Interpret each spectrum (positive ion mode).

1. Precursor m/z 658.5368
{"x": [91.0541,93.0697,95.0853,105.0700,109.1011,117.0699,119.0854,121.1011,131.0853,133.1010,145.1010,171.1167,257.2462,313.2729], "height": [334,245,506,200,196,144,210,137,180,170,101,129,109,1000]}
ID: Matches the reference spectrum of DG 16:0_22:6: C41H68O5, ion [M+NH4]+. Class: diacylglycerol. Elutes at 57.8 min.
Assigned peaks: 91.0541 = C7H7+; 93.0697 = C7H9+; 95.0853 = C7H11+; 105.0700 = C8H9+; 109.1011 = C8H13+; 117.0699 = C9H9+; 119.0854 = C9H11+; 121.1011 = C9H13+; 131.0853 = C10H11+; 133.1010 = C10H13+; 145.1010 = C11H13+; 171.1167 = C13H15+; 257.2462 = C16H33O2+; 313.2729 = C19H37O3+

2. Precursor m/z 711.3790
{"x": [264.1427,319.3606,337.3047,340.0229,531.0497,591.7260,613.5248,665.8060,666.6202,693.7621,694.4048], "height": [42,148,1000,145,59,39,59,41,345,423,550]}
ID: Unknown. Elutes at 60.6 min.

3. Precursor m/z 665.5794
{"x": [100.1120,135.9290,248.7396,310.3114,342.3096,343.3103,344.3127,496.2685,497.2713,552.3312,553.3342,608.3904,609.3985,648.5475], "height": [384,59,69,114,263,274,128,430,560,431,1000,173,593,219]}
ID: Unknown. Elutes at 61.6 min.

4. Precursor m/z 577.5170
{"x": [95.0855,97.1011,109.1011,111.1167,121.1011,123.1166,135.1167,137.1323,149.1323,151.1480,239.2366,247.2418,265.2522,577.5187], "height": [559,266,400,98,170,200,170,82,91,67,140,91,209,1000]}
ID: Ion formula C37H69O4+; adduct and structure open. Class: Glycerolipids. Confidence 1.00. Elutes at 60.9 min.
Assigned peaks: 95.0855 = C7H11+; 97.1011 = C7H13+; 109.1011 = C8H13+; 111.1167 = C8H15+; 121.1011 = C9H13+; 123.1166 = C9H15+; 135.1167 = C10H15+; 137.1323 = C10H17+; 149.1323 = C11H17+; 151.1480 = C11H19+; 239.2366 = C16H31O+; 247.2418 = C18H31+; 265.2522 = C18H33O+; 577.5187 = C37H69O4+ precursor

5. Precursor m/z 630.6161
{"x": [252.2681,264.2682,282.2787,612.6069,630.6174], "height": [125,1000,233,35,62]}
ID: [M+H-H2O]+ of Cer 18:1;O2/24:1, C42H81NO3 (rule-based lipid annotation). Double-bond positions are not determined. Elutes at 60.8 min.
Assigned peaks: 252.2681 = C17H34N+; 264.2682 = C18H34N+; 282.2787 = C18H36NO+; 630.6174 = C42H80NO2+ precursor

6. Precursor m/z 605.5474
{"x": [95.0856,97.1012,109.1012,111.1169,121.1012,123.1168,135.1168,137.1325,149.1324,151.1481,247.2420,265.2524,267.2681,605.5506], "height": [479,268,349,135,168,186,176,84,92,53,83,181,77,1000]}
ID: C39H73O4+; most likely C39H74O5 as [M+H-H2O]+. No structure assigned. Class: Glycerolipids. Confidence 0.95. Elutes at 63.4 min.
Assigned peaks: 95.0856 = C7H11+; 97.1012 = C7H13+; 109.1012 = C8H13+; 111.1169 = C8H15+; 121.1012 = C9H13+; 123.1168 = C9H15+; 135.1168 = C10H15+; 137.1325 = C10H17+; 149.1324 = C11H17+; 151.1481 = C11H19+; 247.2420 = C18H31+; 265.2524 = C18H33O+; 267.2681 = C18H35O+; 605.5506 = C39H73O4+ precursor

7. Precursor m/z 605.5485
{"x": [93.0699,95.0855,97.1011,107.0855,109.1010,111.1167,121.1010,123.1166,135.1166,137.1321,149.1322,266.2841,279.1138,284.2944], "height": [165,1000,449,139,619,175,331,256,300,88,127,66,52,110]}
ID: C39H73O4+; most likely C39H74O5 as [M+H-H2O]+. No structure assigned. Class: Glycerolipids. Confidence 0.93. Elutes at 59.2 min.
Assigned peaks: 93.0699 = C7H9+; 95.0855 = C7H11+; 97.1011 = C7H13+; 107.0855 = C8H11+; 109.1010 = C8H13+; 111.1167 = C8H15+; 121.1010 = C9H13+; 123.1166 = C9H15+; 135.1166 = C10H15+; 137.1321 = C10H17+; 149.1322 = C11H17+

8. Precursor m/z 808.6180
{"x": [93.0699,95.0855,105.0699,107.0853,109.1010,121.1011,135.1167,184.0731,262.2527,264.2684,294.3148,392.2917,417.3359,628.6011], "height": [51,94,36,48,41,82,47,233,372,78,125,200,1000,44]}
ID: Ion formula C47H87NO7P+; adduct and structure open. Class: Glycerophospholipids. Confidence 0.98. Elutes at 61.6 min.
Assigned peaks: 93.0699 = C7H9+; 95.0855 = C7H11+; 107.0853 = C8H11+; 109.1010 = C8H13+; 121.1011 = C9H13+; 135.1167 = C10H15+; 184.0731 = C5H15NO4P+; 262.2527 = C18H32N+; 264.2684 = C18H34N+; 294.3148 = C20H40N+; 392.2917 = C20H43NO4P+; 417.3359 = C27H45O3+; 628.6011 = C42H78NO2+

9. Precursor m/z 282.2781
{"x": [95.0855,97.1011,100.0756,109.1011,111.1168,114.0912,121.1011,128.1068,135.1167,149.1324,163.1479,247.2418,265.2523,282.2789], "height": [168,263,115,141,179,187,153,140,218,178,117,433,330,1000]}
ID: Ion formula C18H36NO+; adduct and structure open. Class: Fatty Acyls. Confidence 1.00. Elutes at 60.8 min.
Assigned peaks: 95.0855 = C7H11+; 97.1011 = C7H13+; 100.0756 = C5H10NO+; 109.1011 = C8H13+; 111.1168 = C8H15+; 114.0912 = C6H12NO+; 121.1011 = C9H13+; 128.1068 = C7H14NO+; 135.1167 = C10H15+; 149.1324 = C11H17+; 247.2418 = C18H31+ loss of H2O + NH3; 265.2523 = C18H33O+ loss of NH3; 282.2789 = C18H36NO+ precursor

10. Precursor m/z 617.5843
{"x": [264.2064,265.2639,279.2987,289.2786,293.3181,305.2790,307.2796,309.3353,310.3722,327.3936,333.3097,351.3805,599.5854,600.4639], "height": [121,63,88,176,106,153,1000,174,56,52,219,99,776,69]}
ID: No annotation. Elutes at 62.3 min.

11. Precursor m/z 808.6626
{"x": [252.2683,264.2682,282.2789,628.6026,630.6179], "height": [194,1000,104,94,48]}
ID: Level 3: HexCer 18:1;O2/24:2 | C48H89NO8 | [M+H]+. Elutes at 60.2 min.
Assigned peaks: 252.2683 = C17H34N+; 264.2682 = C18H34N+; 282.2789 = C18H36NO+; 628.6026 = C42H78NO2+; 630.6179 = C42H80NO2+

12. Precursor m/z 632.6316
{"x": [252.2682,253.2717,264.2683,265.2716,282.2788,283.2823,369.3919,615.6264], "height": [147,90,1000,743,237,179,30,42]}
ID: Ion formula C42H82NO2+; adduct and structure open. Class: Sphingolipids. Confidence 1.00. Elutes at 63.2 min.
Assigned peaks: 252.2682 = C17H34N+; 264.2683 = C18H34N+; 282.2788 = C18H36NO+

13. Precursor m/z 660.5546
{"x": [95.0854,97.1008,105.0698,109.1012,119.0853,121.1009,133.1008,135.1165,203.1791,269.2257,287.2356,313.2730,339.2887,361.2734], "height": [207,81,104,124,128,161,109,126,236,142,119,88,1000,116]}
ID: Tentative composition C41H74NO5+. Elutes at 58.7 min.
Assigned peaks: 95.0854 = C7H11+; 97.1008 = C7H13+; 105.0698 = C8H9+; 109.1012 = C8H13+; 119.0853 = C9H11+; 121.1009 = C9H13+; 133.1008 = C10H13+; 135.1165 = C10H15+; 203.1791 = C15H23+; 269.2257 = C20H29+; 287.2356 = C20H31O+; 313.2730 = C19H37O3+; 339.2887 = C21H39O3+; 361.2734 = C23H37O3+

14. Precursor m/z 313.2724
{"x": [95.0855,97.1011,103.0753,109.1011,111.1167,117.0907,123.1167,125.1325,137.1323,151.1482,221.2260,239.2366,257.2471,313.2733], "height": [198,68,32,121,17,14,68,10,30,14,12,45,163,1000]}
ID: Ion formula C19H37O3+; adduct and structure open. Class: Glycerolipids. Possibly formed in the source. Confidence 1.00. Elutes at 60.7 min.
Assigned peaks: 95.0855 = C7H11+; 97.1011 = C7H13+; 103.0753 = C5H11O2+; 109.1011 = C8H13+; 111.1167 = C8H15+; 117.0907 = C6H13O2+; 123.1167 = C9H15+; 125.1325 = C9H17+; 137.1323 = C10H17+; 151.1482 = C11H19+; 221.2260 = C16H29+ loss of C3H8O3; 239.2366 = C16H31O+ loss of C3H6O2; 257.2471 = C16H33O2+ loss of C3H4O; 313.2733 = C19H37O3+ precursor

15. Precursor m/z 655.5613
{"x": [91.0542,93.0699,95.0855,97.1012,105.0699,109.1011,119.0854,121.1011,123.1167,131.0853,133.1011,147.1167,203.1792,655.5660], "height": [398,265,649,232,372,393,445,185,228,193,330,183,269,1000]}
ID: C43H75O4+; most likely C43H76O5 as [M+H-H2O]+. No structure assigned. Class: Glycerolipids. Confidence 0.97. Elutes at 57.9 min.
Assigned peaks: 91.0542 = C7H7+; 93.0699 = C7H9+; 95.0855 = C7H11+; 97.1012 = C7H13+; 105.0699 = C8H9+; 109.1011 = C8H13+; 119.0854 = C9H11+; 121.1011 = C9H13+; 123.1167 = C9H15+; 131.0853 = C10H11+; 133.1011 = C10H13+; 147.1167 = C11H15+; 203.1792 = C15H23+; 655.5660 = C43H75O4+ precursor

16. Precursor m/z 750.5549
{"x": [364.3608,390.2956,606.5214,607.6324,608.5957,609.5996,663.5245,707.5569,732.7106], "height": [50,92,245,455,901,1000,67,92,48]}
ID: Not annotated. Elutes at 58.3 min.

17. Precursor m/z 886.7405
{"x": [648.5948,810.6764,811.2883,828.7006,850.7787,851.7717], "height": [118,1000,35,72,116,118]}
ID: Not annotated. Elutes at 62.7 min.

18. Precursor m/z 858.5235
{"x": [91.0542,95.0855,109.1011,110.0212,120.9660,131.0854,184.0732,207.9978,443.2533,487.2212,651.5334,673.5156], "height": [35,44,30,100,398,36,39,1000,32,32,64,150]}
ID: C46H78NNaO10P+; most likely C46H78NO10P as [M+Na]+. No structure assigned. Class: Glycerophospholipids. Confidence 0.97. Elutes at 59.1 min.
Assigned peaks: 95.0855 = C7H11+; 110.0212 = C3H5NNaO2+; 207.9978 = C3H8NNaO6P+

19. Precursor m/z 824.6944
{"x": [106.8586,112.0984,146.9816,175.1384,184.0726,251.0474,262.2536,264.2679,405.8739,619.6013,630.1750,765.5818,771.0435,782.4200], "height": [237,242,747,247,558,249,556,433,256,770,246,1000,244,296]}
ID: hexosylceramide; HexCer 43:2;O2; C49H93NO8; [M+H]+. Only the total of carbons and double bonds is known. Elutes at 62.2 min.
Assigned peaks: 262.2536 = C18H32N+; 264.2679 = C18H34N+; 619.6013 = C41H79O3+

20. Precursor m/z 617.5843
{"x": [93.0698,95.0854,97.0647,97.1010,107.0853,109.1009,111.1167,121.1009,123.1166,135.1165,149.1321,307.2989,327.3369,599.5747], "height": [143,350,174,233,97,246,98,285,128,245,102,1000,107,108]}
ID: Formula C41H76O3 ([M+H]+), rings plus double bonds: 4. No structure assigned. Elutes at 62.3 min.
Assigned peaks: 93.0698 = C7H9+; 95.0854 = C7H11+; 97.0647 = C6H9O+; 97.1010 = C7H13+; 107.0853 = C8H11+; 109.1009 = C8H13+; 111.1167 = C8H15+; 121.1009 = C9H13+; 123.1166 = C9H15+; 135.1165 = C10H15+; 149.1321 = C11H17+; 307.2989 = C21H39O+; 599.5747 = C41H75O2+ loss of H2O

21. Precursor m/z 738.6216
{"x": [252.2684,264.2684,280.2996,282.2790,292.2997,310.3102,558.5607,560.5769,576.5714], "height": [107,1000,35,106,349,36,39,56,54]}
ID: C44H84NO7+; most likely C44H85NO8 as [M+H-H2O]+. No structure assigned. Class: Sphingolipids. Confidence 0.97. Elutes at 58.2 min.
Assigned peaks: 252.2684 = C17H34N+; 264.2684 = C18H34N+; 282.2790 = C18H36NO+; 292.2997 = C20H38N+; 560.5769 = C38H74NO+; 576.5714 = C38H74NO2+

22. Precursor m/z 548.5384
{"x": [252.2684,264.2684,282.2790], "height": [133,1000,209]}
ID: Level 3: Cer 18:1;O2/18:0 | C36H71NO3 | [M+H-H2O]+. Elutes at 58.3 min.
Assigned peaks: 252.2684 = C17H34N+; 264.2684 = C18H34N+; 282.2790 = C18H36NO+

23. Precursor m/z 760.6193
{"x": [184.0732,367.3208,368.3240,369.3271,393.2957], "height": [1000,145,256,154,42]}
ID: Level 3: PC O-35:1 | C43H86NO7P | [M+H]+. Elutes at 62.2 min.
Assigned peaks: 184.0732 = C5H15NO4P+; 367.3208 = C23H43O3+

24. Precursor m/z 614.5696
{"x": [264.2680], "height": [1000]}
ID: Ion formula C37H76NO5+; adduct and structure open. Confidence 0.92. Elutes at 63.1 min.
Assigned peaks: 264.2680 = C18H34N+

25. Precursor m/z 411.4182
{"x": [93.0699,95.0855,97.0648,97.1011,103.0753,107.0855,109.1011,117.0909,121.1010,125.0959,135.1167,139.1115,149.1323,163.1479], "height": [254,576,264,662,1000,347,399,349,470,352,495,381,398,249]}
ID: C27H55O2+; most likely C27H54O2 as [M+H]+. No structure assigned. Class: Fatty Acyls. Confidence 0.91. Elutes at 62.4 min.
Candidates for C27H54O2 [M+H]+, with the chance of each: Methyl hexacosanoate, CCCCCCCCCCCCCCCCCCCCCCCCCC(=O)OC, p=33%; 3-methylbutyl docosanoate, CCCCCCCCCCCCCCCCCCCCCC(=O)OCCC(C)C, p=3%; none of these, p=64%
Assigned peaks: 93.0699 = C7H9+; 95.0855 = C7H11+; 97.0648 = C6H9O+; 97.1011 = C7H13+; 103.0753 = C5H11O2+; 107.0855 = C8H11+; 109.1011 = C8H13+; 117.0909 = C6H13O2+; 121.1010 = C9H13+; 125.0959 = C8H13O+; 135.1167 = C10H15+; 139.1115 = C9H15O+; 149.1323 = C11H17+; 163.1479 = C12H19+

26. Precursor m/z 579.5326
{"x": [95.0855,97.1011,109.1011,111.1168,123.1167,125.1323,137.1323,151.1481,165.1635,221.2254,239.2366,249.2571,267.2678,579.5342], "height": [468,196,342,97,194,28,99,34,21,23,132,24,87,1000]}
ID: Ion formula C37H71O4+; adduct and structure open. Class: Glycerolipids. Confidence 1.00. Elutes at 63.2 min.
Assigned peaks: 95.0855 = C7H11+; 97.1011 = C7H13+; 109.1011 = C8H13+; 111.1168 = C8H15+; 123.1167 = C9H15+; 125.1323 = C9H17+; 137.1323 = C10H17+; 151.1481 = C11H19+; 165.1635 = C12H21+; 221.2254 = C16H29+; 239.2366 = C16H31O+; 249.2571 = C18H33+; 267.2678 = C18H35O+; 579.5342 = C37H71O4+ precursor

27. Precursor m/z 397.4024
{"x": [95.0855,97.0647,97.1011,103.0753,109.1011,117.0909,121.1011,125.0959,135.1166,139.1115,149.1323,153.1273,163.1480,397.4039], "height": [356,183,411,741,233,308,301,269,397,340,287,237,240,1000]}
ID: Tentative composition C26H53O2+. Class: Fatty Acyls. Confidence 0.85. Elutes at 61.0 min.
Assigned peaks: 95.0855 = C7H11+; 97.0647 = C6H9O+; 97.1011 = C7H13+; 103.0753 = C5H11O2+; 109.1011 = C8H13+; 117.0909 = C6H13O2+; 121.1011 = C9H13+; 125.0959 = C8H13O+; 135.1166 = C10H15+; 139.1115 = C9H15O+; 149.1323 = C11H17+; 153.1273 = C10H17O+; 163.1480 = C12H19+; 397.4039 = C26H53O2+ precursor

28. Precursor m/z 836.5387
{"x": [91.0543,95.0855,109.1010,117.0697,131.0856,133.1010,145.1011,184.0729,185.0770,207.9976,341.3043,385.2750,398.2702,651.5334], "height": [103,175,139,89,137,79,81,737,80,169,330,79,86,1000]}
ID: Lipid: PS 40:6 (C46H78NO10P, [M+H]+). Elutes at 62.0 min.
Assigned peaks: 91.0543 = C7H7+; 95.0855 = C7H11+; 109.1010 = C8H13+; 117.0697 = C9H9+; 131.0856 = C10H11+; 133.1010 = C10H13+; 145.1011 = C11H13+; 341.3043 = C21H41O3+; 385.2750 = C25H37O3+; 398.2702 = C25H36NO3+

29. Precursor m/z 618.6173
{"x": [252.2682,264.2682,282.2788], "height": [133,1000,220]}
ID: Level 3: Cer 18:1;O2/23:0 | C41H81NO3 | [M+H-H2O]+. Double-bond positions are not determined. Elutes at 62.2 min.
Assigned peaks: 252.2682 = C17H34N+; 264.2682 = C18H34N+; 282.2788 = C18H36NO+

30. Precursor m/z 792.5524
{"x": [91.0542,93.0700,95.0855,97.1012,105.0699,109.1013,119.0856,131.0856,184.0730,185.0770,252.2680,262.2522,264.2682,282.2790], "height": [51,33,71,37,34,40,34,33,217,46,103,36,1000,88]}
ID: Ion formula C45H79NO8P+; adduct and structure open. Class: Glycerophospholipids. Confidence 0.97. Elutes at 62.9 min.
Assigned peaks: 91.0542 = C7H7+; 95.0855 = C7H11+; 184.0730 = C5H15NO4P+; 252.2680 = C17H34N+; 264.2682 = C18H34N+; 282.2790 = C18H36NO+

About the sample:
Species: Mus musculus
Instrument: LTQ Orbitrap Velos
Extract: MPLEx chloroform/methanol, lipid phase
Treatment: West Nile virus E218A mutant
Time: 1 days
Material: brain cortex
Method: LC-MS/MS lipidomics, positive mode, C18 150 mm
Strain: C57BL/6J
Study: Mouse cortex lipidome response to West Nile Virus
Keywords: omics, lipidomics, WNV
Accession: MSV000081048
